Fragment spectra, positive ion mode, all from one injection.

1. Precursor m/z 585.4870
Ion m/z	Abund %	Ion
67.0546	39	C5H7+
69.0702	32	C5H9+
81.0699	66	C6H9+
83.0855	28	C6H11+
95.0855	68	C7H11+
105.0699	28	C8H9+
107.0851	24	C8H11+
109.1012	34	C8H13+
119.0854	45	C9H11+
121.1012	22
131.0855	33	C10H11+
133.1011	22	C10H13+
145.1013	37	C11H13+
175.1479	27	C13H19+
187.1483	25	C14H19+
201.1632	21	C15H21+
553.4641	25
585.4877	100	C38H65O4+ (precursor)
Annotation?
Composition C38H65O4+; not identified further. RT = 441 s

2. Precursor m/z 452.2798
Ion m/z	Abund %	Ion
124.0367	7	C4H7NNaO2+
139.0240	4
146.0085	2
150.0901	2
152.0309	2	C5H7NNaO3+
188.0352	19	C5H11NNaO3S+
290.1742	2
388.2816	47	C22H39NNaO3+ (CH4OS lost)
434.2714	3
452.2796	100	C23H43NNaO4S+ (precursor)
What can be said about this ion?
Ion C23H43NNaO4S+, likely [M+Na]+ of C23H43NO4S; structure open. Class: Carboxylic acids and derivatives. RT = 422 s

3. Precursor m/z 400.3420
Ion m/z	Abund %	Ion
57.0703	3
60.0812	11	C3H10N+
72.0810	15	C4H10N+
85.0284	100	C4H5O2+
95.0850	4	C7H11+
118.0859	14	C5H12NO2+
341.2675	7	C20H37O4+ (C3H9N lost)
400.3422	45	C23H46NO4+ (precursor)
Identity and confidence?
Fragments are those of a acylcarnitine. Mass fits CAR 16:0, C23H45NO4, as [M+H]+. RT = 412 s

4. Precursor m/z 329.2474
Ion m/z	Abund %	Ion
81.0700	12	C6H9+
93.0698	12	C7H9+
95.0855	14	C7H11+
107.0855	10	C8H11+
109.1011	9	C8H13+
119.0855	12	C9H11+
121.1011	13
131.0852	14	C10H11+
133.1010	14	C10H13+
135.1167	9
145.1011	10	C11H13+
147.1167	11	C11H15+
159.1171	8	C12H15+
161.1323	12	C12H17+
173.1330	8	C13H17+
175.1481	11	C13H19+
311.2373	8	C22H31O+ (H2O lost)
329.2471	100	C22H33O2+ (precursor)
Annotation?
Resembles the [M+H-H2O]+ spectrum of FA 20:4;O (m/z 303.2319); the precursor differs by +C2H2. That gives C22H33O2+. Probably C2H2 more (two carbons and a double bond); the site is not known. The scaffold is a hypothesis. RT = 467 s

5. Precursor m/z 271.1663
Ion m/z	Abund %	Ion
124.0868	28	C6H10N3+
135.0024	8
148.0867	23	C8H10N3+
189.1129	17	C10H13N4+ (C4H6N2 lost)
219.2585	6
230.1409	7
254.1401	7	C14H16N5+ (NH3 lost)
271.1666	100	C14H19N6+ (precursor)
Which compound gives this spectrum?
Ion formula probably C14H19N6+. RT = 713 s

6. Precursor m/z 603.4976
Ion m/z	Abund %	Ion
55.0547	19	C4H7+
67.0546	25	C5H7+
69.0702	20	C5H9+
71.0858	26	C5H11+
81.0701	33	C6H9+
83.0856	20	C6H11+
93.0699	27	C7H9+
95.0856	32	C7H11+
97.1012	39	C7H13+
107.0857	34	C8H11+
109.1011	26	C8H13+
119.0856	21	C9H11+
125.0960	39	C8H13O+
145.1011	21	C11H13+
175.1478	19	C13H19+
371.3297	24	C26H43O+
403.3573	100	C27H47O2+
489.3941	33	C31H53O4+
What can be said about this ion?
Composition C38H67O5+; not identified further. RT = 441 s

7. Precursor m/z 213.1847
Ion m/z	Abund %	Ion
55.0547	27	C4H7+
57.0703	17	C4H9+
69.0701	41	C5H9+
81.0699	40	C6H9+
83.0855	68	C6H11+
93.0698	23	C7H9+
95.0854	28	C7H11+
97.0647	22	C6H9O+
97.1011	49	C7H13+
107.0854	49	C8H11+
109.1011	10	C8H13+
111.0803	15	C7H11O+
121.1010	34
123.1167	9	C9H15+ (C4H10O2 lost)
125.0960	13	C8H13O+ (C5H12O lost)
135.1166	13
163.1479	100	C12H19+ (CH6O2 lost)
181.1584	44	C12H21O+ (CH4O lost)
Which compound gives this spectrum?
Level 3: related to the [M+H-H2O]+ ion of 12-Hydroxy lauric acid, O=C(O)CCCCCCCCCCCO, with +CH2 (+14.0157 Da). Ion formula C13H25O2+. Suggests one more CH2 (methylated form or homolog). RT = 482 s

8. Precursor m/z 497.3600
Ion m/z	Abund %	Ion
57.0339	5	C3H5O+
57.0703	4	C4H9+
69.0702	5	C5H9+
71.0858	4
83.0856	5	C6H11+
95.0855	3
97.1011	7	C7H13+
98.9841	46
111.1168	3
155.0103	100
173.0209	14	C8H6NaO3+
229.0472	13	C11H10NaO4+
497.3632	6	C30H50NaO4+ (precursor)
What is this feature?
Composition C30H50NaO4+; not identified further. Another ion of the same compound would help confirm this. RT = 447 s

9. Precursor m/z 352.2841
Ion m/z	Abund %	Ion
60.0448	18	C2H6NO+
67.0545	23	C5H7+
69.0701	6	C5H9+
81.0700	36	C6H9+
93.0697	7	C7H9+
95.0854	32	C7H11+
109.1011	13	C8H13+
121.1010	7
123.1166	9	C9H15+
135.1165	7
140.1432	11	C9H18N+
154.1224	13	C9H16NO+
186.1487	10	C10H20NO2+
261.2209	8	C18H29O+ (C3H9NO2 lost)
278.2475	10	C18H32NO+ (C3H6O2 lost)
293.2473	6	C19H33O2+ (C2H5NO lost)
310.2736	48	C19H36NO2+ (C2H2O lost)
352.2843	100	C21H38NO3+ (precursor)
Identity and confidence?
Composition C21H38NO3+; not identified further. RT = 476 s

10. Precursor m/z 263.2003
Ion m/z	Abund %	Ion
67.0545	24	C5H7+
69.0701	16	C5H9+
81.0699	45	C6H9+
83.0856	15	C6H11+
93.0698	41	C7H9+
95.0854	55	C7H11+
107.0854	46	C8H11+
109.1011	42	C8H13+
119.0854	16	C9H11+
121.1010	47
123.1167	17	C9H15+
133.1010	25	C10H13+
135.1166	45
147.1166	27	C11H15+
149.1324	81	C11H17+
203.1791	18	C15H23+ (C2H4O2 lost)
245.2263	24
263.2004	100	C17H27O2+ (precursor)
Which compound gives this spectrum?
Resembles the [M+H]+ spectrum of b-Caryophyllene oxide (C=C1CCC2OC2(C)CCC2C1CC2(C)C, m/z 221.1900); the precursor differs by +C2H2O. Likely C17H26O2, observed as [M+H]+. Suggests an acetyl group added. The formula is firmer than the structure. RT = 408 s

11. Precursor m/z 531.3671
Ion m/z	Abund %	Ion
95.0490	49	C6H7O+
107.0853	30	C8H11+
109.1011	41	C8H13+
119.0854	36	C9H11+
121.1010	76
133.1010	43	C10H13+
145.1008	37	C11H13+
147.1166	46	C11H15+
159.1167	35	C12H15+
161.0960	29	C11H13O+
187.1480	31	C14H19+
189.1635	62	C14H21+
205.1584	55	C14H21O+
219.1743	25	C15H23O+
229.1586	31	C16H21O+
247.1690	58	C16H23O2+
307.1898	100	C18H27O4+
531.3671	26	C32H51O6+ (precursor)
Identity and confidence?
Composition C32H51O6+; not identified further. RT = 476 s

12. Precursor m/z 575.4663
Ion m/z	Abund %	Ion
67.0546	58	C5H7+
69.0702	21	C5H9+
79.0544	17	C6H7+
81.0700	92	C6H9+
83.0856	16	C6H11+
93.0698	18	C7H9+
95.0854	100	C7H11+
107.0855	19	C8H11+
109.1011	45	C8H13+
121.1011	18
123.1166	20	C9H15+
135.1166	19
137.1325	20	C10H17+
149.0956	9	C10H13O+
149.1324	12	C11H17+
173.1323	17	C13H17+
243.2105	13	C18H27+
279.2316	70	C18H31O2+
Which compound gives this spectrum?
Ion formula probably C36H63O5+. Another ion of the same compound would help confirm this. RT = 416 s

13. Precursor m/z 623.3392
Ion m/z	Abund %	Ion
56.0021	3
57.0703	100	C4H9+
85.0648	23	C5H9O+
109.0287	5	C6H5O2+
127.0389	9	C6H7O3+
141.8915	4
164.0702	4
233.0782	9	C11H14NaO4+
343.2597	17	C21H36NaO2+
394.6755	4
419.2050	10
521.2707	19	C26H42NaO9+
593.9922	4
623.3387	53	C31H52NaO11+ (precursor)
What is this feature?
Ion C31H52NaO11+, likely [M+Na]+ of C31H52O11; structure open. Class: Carboxylic acids and derivatives. RT = 477 s.
Candidates for C31H52O11 [M+Na]+, with the chance of each: CC(C)(C)C(=O)OCC1OC(OC(=O)C(C)(C)C)C(OC(=O)C(C)(C)C)C(OC(=O)C(C)(C)C)C1OC(=O)C(C)(C)C: 28%; CC(C)CC(=O)OCC1OC(OC(=O)CC(C)C)C(OC(=O)CC(C)C)C(OC(=O)CC(C)C)C1OC(=O)CC(C)C: 9%; CC(C)CC(=O)OCC(OC(=O)CC(C)C)C(OC(=O)CC(C)C)C(OC(=O)CC(C)C)C(C=O)OC(=O)CC(C)C: 8%; CC(C)(C)C(=O)OCC(OC(=O)C(C)(C)C)C1OC(OC(=O)C(C)(C)C)C(OC(=O)C(C)(C)C)C1OC(=O)C(C)(C)C: 7%; CC(C)(C)C(=O)OC1C(O)C(OC(=O)C(C)(C)C)C(OC(=O)C(C)(C)C)C(OC(=O)C(C)(C)C)C1OC(=O)C(C)(C)C: 7%; none of these: 41%

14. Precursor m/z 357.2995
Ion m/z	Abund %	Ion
57.0704	34	C4H9+
67.0545	28	C5H7+
69.0702	39	C5H9+
81.0700	51	C6H9+
83.0856	38	C6H11+
86.0964	100
87.0997	31
93.0696	32	C7H9+
95.0855	54	C7H11+
97.1011	37	C7H13+
107.0855	28	C8H11+
109.1011	36	C8H13+
121.1011	78
132.1018	57
135.1166	67
149.1324	34	C11H17+
247.2417	58	C18H31+
265.2522	44	C18H33O+ (C3H8O3 lost)
Which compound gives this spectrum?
Best formula C21H40O4 as [M+H]+; not identified further. RT = 474 s

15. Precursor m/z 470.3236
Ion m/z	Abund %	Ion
68.9132	1
72.0811	11	C4H10N+
76.0758	6	C3H10NO+
147.8869	2
155.0103	4
175.1443	4
188.0679	13	C9H11NNaO2+
199.9465	2
263.1453	2
304.2611	2	C18H35NNaO+
323.2551	6	C18H36NaO3+
326.2609	2	C23H34O+•
452.3150	3
470.3239	100	C27H45NNaO4+ (precursor)
What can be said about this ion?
Ion C27H45NNaO4+, likely [M+Na]+ of C27H45NO4; structure open. Class: Carboxylic acids and derivatives. Another ion of the same compound would help confirm this. RT = 427 s

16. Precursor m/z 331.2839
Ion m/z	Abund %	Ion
57.0702	73	C4H9+
67.0545	68	C5H7+
69.0703	57	C5H9+
81.0700	96	C6H9+
85.0647	57	C5H9O+
91.0542	100	C7H7+
93.0698	60	C7H9+
95.0856	93	C7H11+
105.0699	89	C8H9+
107.0853	56	C8H11+
109.1009	38	C8H13+
119.0857	72	C9H11+
121.1013	59
131.0849	54	C10H11+
133.1009	82	C10H13+
135.1170	40
147.1168	42	C11H15+
161.1316	46	C12H17+
Best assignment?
Ion C19H39O4+, likely [M+H]+ of C19H38O4; structure open. RT = 417 s

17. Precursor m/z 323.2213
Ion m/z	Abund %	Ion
67.0546	43	C5H7+
71.0858	64	C5H11+
81.0700	63	C6H9+
93.0699	66	C7H9+
95.0856	56	C7H11+
99.0804	59	C6H11O+
105.0699	47	C8H9+
107.0857	47	C8H11+
121.1012	46
133.1010	49	C10H13+
135.1168	44
147.1167	61	C11H15+
175.1118	84	C12H15O+
193.1225	83	C12H17O2+
273.1840	76
277.2160	88	C18H29O2+ (CH2O2 lost)
291.1956	100
323.2228	59	C19H31O4+ (precursor)
What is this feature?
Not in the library, but it fragments like FA 18:3;O offset by +27.9949 = +CO. Ion C19H31O4+, neutral C19H30O4. The formula is firmer than the structure. RT = 411 s

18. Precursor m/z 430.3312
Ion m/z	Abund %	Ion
69.0702	9	C5H9+
74.0239	8	C2H4NO2+
81.0700	7	C6H9+
83.0857	8	C6H11+
95.0855	9	C7H11+
107.0853	6	C8H11+
109.1011	7	C8H13+
120.0807	100	C8H10N+
135.1165	6
151.0752	47
152.0788	19
165.0911	9
166.0536	17
166.0857	73	C9H12NO2+
366.2975	13
384.3267	11	C26H42NO+ (CH2O2 lost)
412.3294	23
430.3295	26	C27H44NO3+ (precursor)
What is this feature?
Tentative: FA 18:1 amide of phenylalanine (C27H43NO3, [M+H]+). Compound class: N-acyl amide. RT = 428 s

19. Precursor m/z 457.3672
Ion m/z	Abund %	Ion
95.0855	42	C7H11+
107.0854	25	C8H11+
109.1011	29	C8H13+
119.0856	20	C9H11+
121.1011	100
123.1167	30	C9H15+
133.1010	25	C10H13+
135.1167	27
147.1166	39	C11H15+
159.1167	24	C12H15+
161.1323	27	C12H17+
187.1479	25	C14H19+
189.1636	56	C14H21+
207.1741	37	C14H23O+
231.1741	28	C16H23O+
283.2417	68
301.2523	37
457.3656	32	C30H49O3+ (precursor)
Which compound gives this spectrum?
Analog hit: 22-Hydoxy-2-hopen-1-one | CC(C)(O)C1CCC2(C)C1CCC1(C)C2CCC2C3(C)C(=O)C=CC(C)(C)C3CCC21C | [M+H]+ | delta +15.9949 | +O. Ion C30H49O3+, neutral C30H48O3. The link is tentative. RT = 432 s

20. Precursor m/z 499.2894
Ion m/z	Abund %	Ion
57.0703	100	C4H9+
85.0648	15	C5H9O+
109.0283	4	C6H5O2+
127.0388	6	C6H7O3+
What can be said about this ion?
Composition C26H43O9+; not identified further. Class: Carboxylic acids and derivatives. RT = 476 s.
Candidates, with the chance of each: CC(C)(C)C(=O)OCC(O)C1OC(OC(=O)C(C)(C)C)C(OC(=O)C(C)(C)C)C1OC(=O)C(C)(C)C as [M+H-H2O]+: 18%; CCC(C)C(=O)OCC1OC(O)C(OC(=O)C(C)CC)C(OC(=O)C(C)CC)C1OC(=O)C(C)CC as [M+H-H2O]+: 10%; CC(C)(C)C(=O)OCC1OC(O)C(OC(=O)C(C)(C)C)C(OC(=O)C(C)(C)C)C1OC(=O)C(C)(C)C as [M+H-H2O]+: 10%; CC(C)(C)C(=O)OCC1OC=C(OC(=O)C(C)(C)C)C(OC(=O)C(C)(C)C)C1OC(=O)C(C)(C)C as [M+H]+: 9%; CC(C)(C)C(=O)OCC(O)C(OC(=O)C(C)(C)C)C(OC(=O)C(C)(C)C)C(C=O)OC(=O)C(C)(C)C as [M+H-H2O]+: 5%; none of these: 48%

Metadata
Source given for the study: environmental samples
MS platform: Q Exactive
Study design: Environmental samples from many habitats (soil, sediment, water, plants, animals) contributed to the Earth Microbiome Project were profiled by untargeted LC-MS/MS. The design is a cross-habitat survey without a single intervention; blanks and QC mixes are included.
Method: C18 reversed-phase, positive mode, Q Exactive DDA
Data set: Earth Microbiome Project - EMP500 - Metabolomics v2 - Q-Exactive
